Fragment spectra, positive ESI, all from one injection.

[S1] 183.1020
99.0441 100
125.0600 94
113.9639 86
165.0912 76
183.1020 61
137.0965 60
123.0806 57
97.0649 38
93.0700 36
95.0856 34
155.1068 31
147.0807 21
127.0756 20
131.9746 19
Composition C10H15O3+; not identified further. (p = 1.00). It comes off at 102 s.
Annotated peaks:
183.1020: C10H15O3+ precursor
165.0912: C10H13O2+ loss of H2O
155.1068: C9H15O2+ loss of CO
147.0807: C10H11O+ loss of 2 H2O
137.0965: C9H13O+ loss of CH2O2
127.0756: C7H11O2+ loss of C3H4O
125.0600: C7H9O2+ loss of C3H6O
123.0806: C8H11O+ loss of C2H4O2
99.0441: C5H7O2+ loss of C5H8O
97.0649: C6H9O+ loss of C4H6O2
95.0856: C7H11+ loss of C3H4O3
93.0700: C7H9+ loss of C3H6O3

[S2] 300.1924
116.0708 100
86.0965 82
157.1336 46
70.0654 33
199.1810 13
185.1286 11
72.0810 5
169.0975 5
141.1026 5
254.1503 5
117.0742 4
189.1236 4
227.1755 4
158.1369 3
C14H26N3O4+; most likely C14H25N3O4 as [M+H]+. No structure assigned. Class: Carboxylic acids and derivatives. (p = 0.98). It comes off at 102 s.
Possible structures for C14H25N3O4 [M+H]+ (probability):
Ala-Ile-Pro, CCC(C)C(NC(=O)C(C)N)C(=O)N1CCCC1C(=O)O: 0.50
Ala-Leu-Pro, CC(C)CC(NC(=O)C(C)N)C(=O)N1CCCC1C(=O)O: 0.04
Leu-Ala-Pro, CC(C)CC(N)C(=O)NC(C)C(=O)N1CCCC1C(=O)O: 0.03
not listed: 0.43
Annotated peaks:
254.1503: C12H20N3O3+ loss of C2H6O
199.1810: C11H23N2O+
185.1286: C9H17N2O2+
169.0975: C8H13N2O2+
157.1336: C8H17N2O+
141.1026: C7H13N2O+
116.0708: C5H10NO2+
86.0965: C5H12N+
72.0810: C4H10N+
70.0654: C4H8N+

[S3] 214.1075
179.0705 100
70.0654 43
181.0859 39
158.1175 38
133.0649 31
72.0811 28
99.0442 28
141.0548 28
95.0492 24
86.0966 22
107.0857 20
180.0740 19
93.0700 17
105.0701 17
Composition C10H16NO4+; not identified further. (p = 1.00). It comes off at 103 s.
Annotated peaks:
179.0705: C10H11O3+ loss of H2O + NH3
158.1175: C8H16NO2+ loss of C2O2
141.0548: C7H9O3+ loss of C3H7NO
133.0649: C9H9O+ loss of CH7NO3
107.0857: C8H11+
105.0701: C8H9+
99.0442: C5H7O2+
95.0492: C6H7O+
93.0700: C7H9+

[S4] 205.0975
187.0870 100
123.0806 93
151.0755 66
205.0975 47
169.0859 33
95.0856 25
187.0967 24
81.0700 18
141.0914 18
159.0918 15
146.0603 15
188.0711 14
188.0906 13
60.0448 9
Composition C11H13N2O2+; not identified further. (p = 0.99). It comes off at 104 s.
Annotated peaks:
205.0975: C11H13N2O2+ precursor
188.0711: C11H10NO2+ loss of NH3
187.0870: C11H11N2O+ loss of H2O
159.0918: C10H11N2+ loss of CH2O2
151.0755: C9H11O2+ loss of C2H2N2
146.0603: C9H8NO+ loss of C2H5NO
123.0806: C8H11O+ loss of C3H2N2O
95.0856: C7H11+
81.0700: C6H9+
60.0448: C2H6NO+

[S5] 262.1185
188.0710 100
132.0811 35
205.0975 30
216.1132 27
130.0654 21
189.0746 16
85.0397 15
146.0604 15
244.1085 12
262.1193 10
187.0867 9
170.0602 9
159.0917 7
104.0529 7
Composition C13H16N3O3+; not identified further. Class: Carboxylic acids and derivatives. (p = 1.00). It comes off at 109 s.
Annotated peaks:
262.1193: C13H16N3O3+ precursor
244.1085: C13H14N3O2+ loss of H2O
216.1132: C12H14N3O+ loss of CH2O2
205.0975: C11H13N2O2+ loss of C2H3NO
188.0710: C11H10NO2+ loss of C2H6N2O
187.0867: C11H11N2O+ loss of C2H5NO2
170.0602: C11H8NO+ loss of C2H8N2O2
159.0917: C10H11N2+
146.0604: C9H8NO+
132.0811: C9H10N+
130.0654: C9H8N+
85.0397: C3H5N2O+

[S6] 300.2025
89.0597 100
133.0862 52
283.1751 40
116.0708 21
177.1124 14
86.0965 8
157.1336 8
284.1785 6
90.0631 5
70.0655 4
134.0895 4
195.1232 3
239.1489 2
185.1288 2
Composition C12H30NO7+; not identified further. Class: Organooxygen compounds. (p = 1.00). It comes off at 113 s.
Annotated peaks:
283.1751: C12H27O7+ loss of NH3
133.0862: C6H13O3+
89.0597: C4H9O2+

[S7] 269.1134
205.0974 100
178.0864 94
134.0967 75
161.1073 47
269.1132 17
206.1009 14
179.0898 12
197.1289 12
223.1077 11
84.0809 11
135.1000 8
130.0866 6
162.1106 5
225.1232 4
C12H17N2O5+; most likely C12H16N2O5 as [M+H]+. No structure assigned. Class: Carboxylic acids and derivatives. (p = 0.99). It comes off at 122 s.
Possible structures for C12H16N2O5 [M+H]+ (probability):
NC(CCCCn1c(C=O)ccc1C(=O)O)C(=O)O (in silico): 0.18
not listed: 0.82
Annotated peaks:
269.1132: C12H17N2O5+ precursor
225.1232: C11H17N2O3+ loss of CO2
223.1077: C11H15N2O3+ loss of CH2O2
205.0974: C11H13N2O2+ loss of CH2O2 + H2O
197.1289: C10H17N2O2+ loss of C2O3
178.0864: C10H12NO2+ loss of C2H5NO3
161.1073: C10H13N2+
134.0967: C9H12N+
130.0866: C6H12NO2+
84.0809: C5H10N+

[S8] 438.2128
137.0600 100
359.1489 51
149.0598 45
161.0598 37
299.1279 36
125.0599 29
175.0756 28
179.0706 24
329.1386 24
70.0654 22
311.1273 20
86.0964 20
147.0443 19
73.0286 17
Composition C22H32NO8+; not identified further. (p = 0.95). It comes off at 125 s.
Annotated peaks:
359.1489: C20H23O6+ loss of C2H9NO2
329.1386: C19H21O5+
311.1273: C19H19O4+
179.0706: C10H11O3+
175.0756: C11H11O2+
161.0598: C10H9O2+
149.0598: C9H9O2+
147.0443: C9H7O2+
137.0600: C8H9O2+
125.0599: C7H9O2+
73.0286: C3H5O2+

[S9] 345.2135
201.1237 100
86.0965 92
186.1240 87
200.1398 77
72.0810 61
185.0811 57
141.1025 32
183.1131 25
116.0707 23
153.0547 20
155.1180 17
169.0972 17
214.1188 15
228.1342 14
C15H29N4O5+; most likely C15H28N4O5 as [M+H]+. No structure assigned. (p = 0.98). It comes off at 126 s.
Annotated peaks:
228.1342: C10H18N3O3+
214.1188: C9H16N3O3+
201.1237: C9H17N2O3+
200.1398: C9H18N3O2+
186.1240: C8H16N3O2+
185.0811: C9H13O4+
183.1131: C9H15N2O2+
169.0972: C8H13N2O2+
155.1180: C8H15N2O+
153.0547: C8H9O3+
141.1025: C7H13N2O+
116.0707: C5H10NO2+
86.0965: C5H12N+
72.0810: C4H10N+

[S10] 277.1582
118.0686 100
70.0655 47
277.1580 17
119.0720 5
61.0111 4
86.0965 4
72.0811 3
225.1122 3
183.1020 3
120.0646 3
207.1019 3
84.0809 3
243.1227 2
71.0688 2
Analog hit: Met-Leu | CSCCC(N)C(=O)NC(CC(C)C)C(=O)O | [M+H]+ | delta +14.0157 | +CH2. So [M+H]+ of C12H24N2O3S. Reads as one more CH2 (methylated form or homolog). Treat the relationship as a lead only. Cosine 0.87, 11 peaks. It comes off at 127 s.
Annotated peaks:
277.1580: C12H25N2O3S+ precursor
118.0686: C5H12NS+
86.0965: C5H12N+
84.0809: C5H10N+
70.0655: C4H8N+
61.0111: C2H5S+

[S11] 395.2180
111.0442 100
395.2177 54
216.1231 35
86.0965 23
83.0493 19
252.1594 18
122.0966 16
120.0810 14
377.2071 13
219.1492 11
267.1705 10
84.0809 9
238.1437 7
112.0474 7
C20H31N2O6+; most likely C20H30N2O6 as [M+H]+. No structure assigned. (p = 0.93). It comes off at 129 s.
Annotated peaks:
395.2177: C20H31N2O6+ precursor
377.2071: C20H29N2O5+ loss of H2O
267.1705: C14H23N2O3+
252.1594: C14H22NO3+
238.1437: C13H20NO3+
219.1492: C13H19N2O+
216.1231: C10H18NO4+
122.0966: C8H12N+
120.0810: C8H10N+
111.0442: C6H7O2+
86.0965: C5H12N+
84.0809: C5H10N+
83.0493: C5H7O+

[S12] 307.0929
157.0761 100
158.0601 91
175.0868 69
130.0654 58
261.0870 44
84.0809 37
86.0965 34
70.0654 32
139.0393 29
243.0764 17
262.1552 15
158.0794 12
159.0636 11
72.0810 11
C14H15N2O6+; most likely C14H14N2O6 as [M+H]+. No structure assigned. (p = 0.75). It comes off at 129 s.
Annotated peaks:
261.0870: C13H13N2O4+ loss of CH2O2
243.0764: C13H11N2O3+ loss of CH2O2 + H2O
175.0868: C10H11N2O+
158.0601: C10H8NO+
157.0761: C10H9N2+
139.0393: C7H7O3+
130.0654: C9H8N+
84.0809: C5H10N+
72.0810: C4H10N+
70.0654: C4H8N+

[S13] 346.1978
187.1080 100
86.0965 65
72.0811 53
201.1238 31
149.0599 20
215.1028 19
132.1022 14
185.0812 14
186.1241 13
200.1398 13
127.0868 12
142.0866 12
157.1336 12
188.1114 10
C15H28N3O6+; most likely C15H27N3O6 as [M+H]+. No structure assigned. Class: Polypeptides. (p = 0.95). It comes off at 130 s.
Possible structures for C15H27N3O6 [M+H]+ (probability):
Val-Asp-Ile, CCC(C)C(NC(=O)C(CC(=O)O)NC(=O)C(N)C(C)C)C(=O)O: 0.09
Val-Asp-Leu, CC(C)CC(NC(=O)C(CC(=O)O)NC(=O)C(N)C(C)C)C(=O)O: 0.07
not listed: 0.84
Annotated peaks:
215.1028: C9H15N2O4+
201.1238: C9H17N2O3+
200.1398: C9H18N3O2+
187.1080: C8H15N2O3+
186.1241: C8H16N3O2+
185.0812: C9H13O4+
157.1336: C8H17N2O+
149.0599: C9H9O2+
142.0866: C7H12NO2+
132.1022: C6H14NO2+
127.0868: C6H11N2O+
86.0965: C5H12N+
72.0811: C4H10N+

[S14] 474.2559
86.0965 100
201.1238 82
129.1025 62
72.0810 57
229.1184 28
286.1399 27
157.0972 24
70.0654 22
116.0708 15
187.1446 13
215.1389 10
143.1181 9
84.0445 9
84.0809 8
C20H36N5O8+; most likely C20H35N5O8 as [M+H]+. No structure assigned. Class: Polypeptides. (p = 0.97). It comes off at 132 s.
Annotated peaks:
286.1399: C12H20N3O5+
229.1184: C10H17N2O4+
215.1389: C10H19N2O3+
201.1238: C9H17N2O3+
187.1446: C9H19N2O2+
157.0972: C7H13N2O2+
143.1181: C7H15N2O+
129.1025: C6H13N2O+
116.0708: C5H10NO2+
86.0965: C5H12N+
84.0809: C5H10N+
84.0445: C4H6NO+
72.0810: C4H10N+
70.0654: C4H8N+

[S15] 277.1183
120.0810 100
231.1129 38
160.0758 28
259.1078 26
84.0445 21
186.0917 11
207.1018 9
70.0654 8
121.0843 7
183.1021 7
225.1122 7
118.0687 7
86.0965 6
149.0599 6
C14H17N2O4+; most likely C14H16N2O4 as [M+H]+. No structure assigned. Class: Carboxylic acids and derivatives. (p = 0.83). It comes off at 132 s.
Possible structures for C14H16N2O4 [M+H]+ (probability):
3-(5-benzyl-3,6-dioxopiperazin-2-yl)propanoic acid, O=C(O)CCC1NC(=O)C(Cc2ccccc2)NC1=O: 0.17
not listed: 0.83
Annotated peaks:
259.1078: C14H15N2O3+ loss of H2O
231.1129: C13H15N2O2+ loss of CH2O2
207.1018: C12H15O3+ loss of C2H2N2O
186.0917: C12H12NO+ loss of C2H5NO3
183.1021: C10H15O3+ loss of C4H2N2O
160.0758: C10H10NO+
149.0599: C9H9O2+
120.0810: C8H10N+
86.0965: C5H12N+
84.0445: C4H6NO+
70.0654: C4H8N+

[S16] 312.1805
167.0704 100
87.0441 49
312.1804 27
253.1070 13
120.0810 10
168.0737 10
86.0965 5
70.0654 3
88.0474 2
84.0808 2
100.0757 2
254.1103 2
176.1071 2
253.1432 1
Ion formula probably C16H26NO5+. (p = 0.75). It comes off at 134 s.
Annotated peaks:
312.1804: C16H26NO5+ precursor
253.1070: C13H17O5+ loss of C3H9N
167.0704: C9H11O3+
120.0810: C8H10N+
87.0441: C4H7O2+
86.0965: C5H12N+

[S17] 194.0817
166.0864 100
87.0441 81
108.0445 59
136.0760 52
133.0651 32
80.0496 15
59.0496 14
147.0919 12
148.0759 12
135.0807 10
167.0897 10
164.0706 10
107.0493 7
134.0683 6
Composition C10H12NO3+; not identified further. (p = 0.91). It comes off at 135 s.
Annotated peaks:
166.0864: C9H12NO2+ loss of CO
164.0706: C9H10NO2+ loss of CH2O
148.0759: C9H10NO+ loss of CH2O2
136.0760: C8H10NO+ loss of C2H2O2
135.0807: C9H11O+ loss of CHNO2
133.0651: C9H9O+ loss of CH3NO2
108.0445: C6H6NO+ loss of C4H6O2
107.0493: C7H7O+ loss of C3H5NO2
87.0441: C4H7O2+
80.0496: C5H6N+
59.0496: C3H7O+

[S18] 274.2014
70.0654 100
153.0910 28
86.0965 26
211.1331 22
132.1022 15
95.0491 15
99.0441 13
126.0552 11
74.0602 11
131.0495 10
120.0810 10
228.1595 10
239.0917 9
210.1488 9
Composition C14H28NO4+; not identified further. Class: Carboxylic acids and derivatives. (p = 0.93). It comes off at 137 s.
Annotated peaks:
228.1595: C12H22NO3+ loss of C2H6O
211.1331: C12H19O3+ loss of C2H9NO
210.1488: C12H20NO2+ loss of C2H8O2
132.1022: C6H14NO2+
131.0495: C9H7O+
126.0552: C6H8NO2+
120.0810: C8H10N+
99.0441: C5H7O2+
95.0491: C6H7O+
86.0965: C5H12N+
74.0602: C3H8NO+
70.0654: C4H8N+

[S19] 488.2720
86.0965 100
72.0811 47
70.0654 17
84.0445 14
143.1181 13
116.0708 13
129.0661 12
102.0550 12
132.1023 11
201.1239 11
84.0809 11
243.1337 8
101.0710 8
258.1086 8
Composition C21H38N5O8+; not identified further. (p = 0.97). It comes off at 138 s.
Annotated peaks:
258.1086: C10H16N3O5+
243.1337: C11H19N2O4+
201.1239: C9H17N2O3+
143.1181: C7H15N2O+
132.1023: C6H14NO2+
129.0661: C5H9N2O2+
116.0708: C5H10NO2+
102.0550: C4H8NO2+
101.0710: C4H9N2O+
86.0965: C5H12N+
84.0809: C5H10N+
84.0445: C4H6NO+
72.0811: C4H10N+
70.0654: C4H8N+

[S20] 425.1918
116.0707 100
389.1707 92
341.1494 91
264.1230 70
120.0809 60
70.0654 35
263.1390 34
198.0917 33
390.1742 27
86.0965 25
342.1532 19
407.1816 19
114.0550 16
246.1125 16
C20H29N2O8+; most likely C20H28N2O8 as [M+H]+. No structure assigned. Class: Carboxylic acids and derivatives. (p = 0.95). It comes off at 138 s.
Possible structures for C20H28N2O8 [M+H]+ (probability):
O=C(CNC(Cc1ccccc1)C(=O)N1CCCC1C(=O)O)C(O)C(O)C(O)CO (in silico): 0.13
O=C(O)C1CCCN1C(=O)C(Cc1ccccc1)NCC1(O)OC(CO)C(O)C1O (in silico): 0.04
not listed: 0.83
Annotated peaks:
407.1816: C20H27N2O7+ loss of H2O
389.1707: C20H25N2O6+ loss of 2 H2O
341.1494: C19H21N2O4+ loss of CH8O4
264.1230: C14H18NO4+
263.1390: C14H19N2O3+
246.1125: C14H16NO3+
198.0917: C13H12NO+
120.0809: C8H10N+
116.0707: C5H10NO2+
114.0550: C5H8NO2+
86.0965: C5H12N+
70.0654: C4H8N+

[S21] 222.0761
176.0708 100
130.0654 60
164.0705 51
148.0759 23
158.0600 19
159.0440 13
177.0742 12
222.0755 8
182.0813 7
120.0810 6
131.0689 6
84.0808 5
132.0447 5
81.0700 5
C11H12NO4+; most likely C11H11NO4 as [M+H]+. No structure assigned. (p = 0.92). It comes off at 140 s.
Annotated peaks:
222.0755: C11H12NO4+ precursor
176.0708: C10H10NO2+ loss of CH2O2
164.0705: C9H10NO2+ loss of C2H2O2
159.0440: C10H7O2+ loss of CH5NO2
158.0600: C10H8NO+ loss of CH2O2 + H2O
148.0759: C9H10NO+ loss of C2H2O3
132.0447: C8H6NO+ loss of C3H6O3
130.0654: C9H8N+ loss of C2H4O4
120.0810: C8H10N+
81.0700: C6H9+

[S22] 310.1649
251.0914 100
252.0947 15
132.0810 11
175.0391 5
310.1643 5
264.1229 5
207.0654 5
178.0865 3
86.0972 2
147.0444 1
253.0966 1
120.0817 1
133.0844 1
Sinapine, C16H24NO5, [M]+, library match (level 2). SMILES COc1cc(C=CC(=O)OCC[N+](C)(C)C)cc(OC)c1O. Belongs to Cinnamic acids and derivatives. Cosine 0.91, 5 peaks. It comes off at 140 s.
Annotated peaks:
310.1643: C16H24NO5+ precursor
251.0914: C13H15O5+ from *CCOC(=O)C=Cc1cc(OC)c(O)c(OC)c1
207.0654: C11H11O4+ from *C(=O)C=Cc1cc(OC)c(O)c(OC)c1
147.0444: C9H7O2+ coumaroyl acylium

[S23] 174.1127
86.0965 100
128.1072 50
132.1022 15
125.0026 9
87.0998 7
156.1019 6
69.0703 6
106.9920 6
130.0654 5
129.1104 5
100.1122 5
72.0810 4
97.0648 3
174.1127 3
[M+H]+ of C8H15NO3. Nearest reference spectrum N-acetyl-l-leucine, CC(=O)NC(CC(C)C)C(=O)O; the fit is partial, so an isomer is as likely. The spectrum does not separate it from N-Acetyl-D-allo-isoleucine (CCC(C)C(NC(C)=O)C(=O)O). (Organic acids and derivatives > Carboxylic acids and derivatives). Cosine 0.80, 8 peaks. It comes off at 141 s.
Annotated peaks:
174.1127: C8H16NO3+ precursor
156.1019: C8H14NO2+ loss of H2O
132.1022: C6H14NO2+ loss of C2H2O
128.1072: C7H14NO+ loss of CH2O2
86.0965: C5H12N+ loss of C3H4O3

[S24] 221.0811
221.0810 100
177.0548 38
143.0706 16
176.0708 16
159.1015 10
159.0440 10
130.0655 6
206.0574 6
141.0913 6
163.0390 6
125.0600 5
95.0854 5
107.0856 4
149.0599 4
Composition C12H13O4+; not identified further. (p = 0.97). It comes off at 143 s.
Possible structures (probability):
cinametic acid, COc1cc(C=CC(=O)O)ccc1OCCO as [M+H-H2O]+: 0.07
Eugenitin, COc1cc2oc(C)cc(=O)c2c(O)c1C as [M+H]+: 0.03
not listed: 0.90
Annotated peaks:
221.0810: C12H13O4+ precursor
206.0574: C11H10O4+•
177.0548: C10H9O3+ loss of C2H4O
163.0390: C9H7O3+ loss of C3H6O
159.0440: C10H7O2+ loss of C2H6O2
149.0599: C9H9O2+ loss of C3H4O2
125.0600: C7H9O2+ loss of C5H4O2
107.0856: C8H11+

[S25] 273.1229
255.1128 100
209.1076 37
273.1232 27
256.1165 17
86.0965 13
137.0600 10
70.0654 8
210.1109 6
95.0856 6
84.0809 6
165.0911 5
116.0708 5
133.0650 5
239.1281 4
C15H17N2O3+; most likely C15H16N2O3 as [M+H]+. No structure assigned. (p = 0.88). It comes off at 144 s.
Annotated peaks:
273.1232: C15H17N2O3+ precursor
255.1128: C15H15N2O2+ loss of H2O
209.1076: C14H13N2+ loss of CH2O2 + H2O
165.0911: C10H13O2+
137.0600: C8H9O2+
133.0650: C9H9O+
116.0708: C5H10NO2+
95.0856: C7H11+
86.0965: C5H12N+
84.0809: C5H10N+
70.0654: C4H8N+

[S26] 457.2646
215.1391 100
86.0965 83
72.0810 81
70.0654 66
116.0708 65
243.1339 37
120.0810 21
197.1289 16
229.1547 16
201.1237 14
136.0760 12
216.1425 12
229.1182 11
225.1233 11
C21H37N4O7+; most likely C21H36N4O7 as [M+H]+. No structure assigned. Class: Carboxylic acids and derivatives. (p = 0.98). It comes off at 146 s.
Possible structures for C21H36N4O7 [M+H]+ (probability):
CCC(C)C(NC(=O)C(N)CCC(=O)O)C(=O)NC(C(=O)N1CCCC1C(=O)O)C(C)C (in silico): 0.11
CC(C)CC(NC(=O)C(N)CCC(=O)O)C(=O)NC(C(=O)N1CCCC1C(=O)O)C(C)C (in silico): 0.04
not listed: 0.85
Annotated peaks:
243.1339: C11H19N2O4+
229.1547: C11H21N2O3+
229.1182: C10H17N2O4+
225.1233: C11H17N2O3+
215.1391: C10H19N2O3+
201.1237: C9H17N2O3+
197.1289: C10H17N2O2+
136.0760: C8H10NO+
120.0810: C8H10N+
116.0708: C5H10NO2+
86.0965: C5H12N+
72.0810: C4H10N+
70.0654: C4H8N+

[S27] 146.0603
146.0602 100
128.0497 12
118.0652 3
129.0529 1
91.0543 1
Composition C9H8NO+; not identified further. Class: Isoquinolines and derivatives. (p = 1.00). It comes off at 147 s.
Annotated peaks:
146.0602: C9H8NO+ precursor
128.0497: C9H6N+ loss of H2O
118.0652: C8H8N+ loss of CO
91.0543: C7H7+ loss of C2HNO

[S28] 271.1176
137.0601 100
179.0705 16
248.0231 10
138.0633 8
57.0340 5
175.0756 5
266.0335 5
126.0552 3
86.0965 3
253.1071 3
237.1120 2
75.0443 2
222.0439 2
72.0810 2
C13H19O6+; most likely C13H18O6 as [M+H]+. No structure assigned. (p = 0.96). It comes off at 148 s.
Possible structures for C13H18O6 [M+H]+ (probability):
COc1cc(CCC(=O)OCC(O)CO)ccc1O (in silico): 0.10
COc1ccc(CCC(=O)OCC(O)CO)cc1O (in silico): 0.03
COc1cc(CCC(=O)OC(CO)CO)ccc1O (in silico): 0.03
not listed: 0.84
Annotated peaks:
179.0705: C10H11O3+ loss of C3H8O3
175.0756: C11H11O2+ loss of C2H8O4
137.0601: C8H9O2+
57.0340: C3H5O+

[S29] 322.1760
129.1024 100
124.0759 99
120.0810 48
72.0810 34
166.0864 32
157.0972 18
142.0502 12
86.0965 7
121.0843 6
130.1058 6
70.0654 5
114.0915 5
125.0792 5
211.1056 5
C16H24N3O4+; most likely C16H23N3O4 as [M+H]+. No structure assigned. (p = 0.99). It comes off at 148 s.
Annotated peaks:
166.0864: C9H12NO2+
157.0972: C7H13N2O2+
142.0502: C6H8NO3+
129.1024: C6H13N2O+
124.0759: C7H10NO+
120.0810: C8H10N+
114.0915: C6H12NO+
86.0965: C5H12N+
72.0810: C4H10N+
70.0654: C4H8N+

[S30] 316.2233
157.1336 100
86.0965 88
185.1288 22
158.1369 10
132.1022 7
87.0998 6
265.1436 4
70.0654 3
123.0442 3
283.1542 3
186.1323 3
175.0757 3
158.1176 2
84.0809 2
C15H30N3O4+; most likely C15H29N3O4 as [M+H]+. No structure assigned. (p = 0.99). It comes off at 150 s.
Possible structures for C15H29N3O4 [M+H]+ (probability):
Ala-Ile-Ile, CCC(C)C(NC(=O)C(NC(=O)C(C)N)C(C)CC)C(=O)O: 0.08
Ala-Ile-Leu, CCC(C)C(NC(=O)C(C)N)C(=O)NC(CC(C)C)C(=O)O: 0.06
Ala-Leu-Ile, CCC(C)C(NC(=O)C(CC(C)C)NC(=O)C(C)N)C(=O)O: 0.05
Ala-Leu-Leu, CC(C)CC(NC(=O)C(CC(C)C)NC(=O)C(C)N)C(=O)O: 0.03
not listed: 0.78
Annotated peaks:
185.1288: C9H17N2O2+
157.1336: C8H17N2O+
132.1022: C6H14NO2+
86.0965: C5H12N+

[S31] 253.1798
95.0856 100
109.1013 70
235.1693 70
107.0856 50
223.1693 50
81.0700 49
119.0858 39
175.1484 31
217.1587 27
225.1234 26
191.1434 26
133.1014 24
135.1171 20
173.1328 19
C15H25O3+; most likely C15H24O3 as [M+H]+. No structure assigned. (p = 0.88). It comes off at 152 s.
Annotated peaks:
235.1693: C15H23O2+ loss of H2O
223.1693: C14H23O2+ loss of CH2O
217.1587: C15H21O+ loss of 2 H2O
191.1434: C13H19O+ loss of C2H6O2
175.1484: C13H19+ loss of C2H6O3
173.1328: C13H17+ loss of C2H8O3
135.1171: C10H15+
133.1014: C10H13+
119.0858: C9H11+
109.1013: C8H13+
107.0856: C8H11+
95.0856: C7H11+
81.0700: C6H9+

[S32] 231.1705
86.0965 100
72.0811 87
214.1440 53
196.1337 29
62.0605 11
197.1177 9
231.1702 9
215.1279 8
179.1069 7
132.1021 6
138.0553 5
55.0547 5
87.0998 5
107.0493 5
Composition C11H23N2O3+; not identified further. Class: Carboxylic acids and derivatives. (p = 1.00). It comes off at 153 s.
Annotated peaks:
231.1702: C11H23N2O3+ precursor
214.1440: C11H20NO3+ loss of NH3
196.1337: C11H18NO2+ loss of H2O + NH3
132.1021: C6H14NO2+ loss of C5H9NO
107.0493: C7H7O+
86.0965: C5H12N+
72.0811: C4H10N+
62.0605: C2H8NO+
55.0547: C4H7+

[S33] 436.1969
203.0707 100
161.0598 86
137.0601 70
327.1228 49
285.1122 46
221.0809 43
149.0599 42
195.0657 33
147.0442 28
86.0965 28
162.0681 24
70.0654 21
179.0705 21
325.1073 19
Composition C22H30NO8+; not identified further. (p = 0.94). It comes off at 153 s.
Annotated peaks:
327.1228: C19H19O5+
325.1073: C19H17O5+
285.1122: C17H17O4+
221.0809: C12H13O4+
203.0707: C12H11O3+
195.0657: C10H11O4+
179.0705: C10H11O3+
162.0681: C10H10O2+•
161.0598: C10H9O2+
149.0599: C9H9O2+
147.0442: C9H7O2+
137.0601: C8H9O2+
